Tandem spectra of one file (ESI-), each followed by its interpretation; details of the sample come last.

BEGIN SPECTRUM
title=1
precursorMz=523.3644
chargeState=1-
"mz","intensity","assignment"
"92.0767","15",""
"97.0657","89","C6H9O-"
"109.8489","12",""
"123.0817","28",""
"125.0971","999","C8H13O-"
"169.0869","29",""
"187.0976","413","C9H15O4-"
"206.0189","13",""
"243.1237","60","C12H19O5-"
"261.1344","138","C12H21O6-"
"279.2331","655","C18H31O2-"
"386.4630","13",""
"491.5395","13",""
"523.3646","687","precursor"
END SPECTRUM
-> The ion is C30H51O7-. Class: Glycerolipids. CE 27.5.

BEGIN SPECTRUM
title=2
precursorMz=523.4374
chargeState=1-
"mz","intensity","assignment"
"199.1337","11",""
"251.2014","36",""
"253.2175","999","C16H29O2-"
"269.2125","490","C16H29O3-"
"269.2371","10",""
"287.2233","127","C16H31O4-"
"523.4372","559","precursor"
END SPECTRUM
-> The ion is C32H59O5-. Class: Glycerolipids. CE 27.5.

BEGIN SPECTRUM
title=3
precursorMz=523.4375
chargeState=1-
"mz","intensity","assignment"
"56.0392","27",""
"116.0175","35",""
"150.1744","29",""
"253.2176","999","C16H29O2-"
"264.8311","32",""
"269.2119","441","C16H29O3-"
"277.1468","34",""
"287.2236","78","C16H31O4-"
"299.7378","31",""
"508.2309","36",""
"523.4387","601","precursor"
END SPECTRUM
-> The ion is C32H59O5-. Class: Glycerolipids. CE 27.5.

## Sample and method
Study organism: Coptis chinensis
MS platform: Q Exactive
Title: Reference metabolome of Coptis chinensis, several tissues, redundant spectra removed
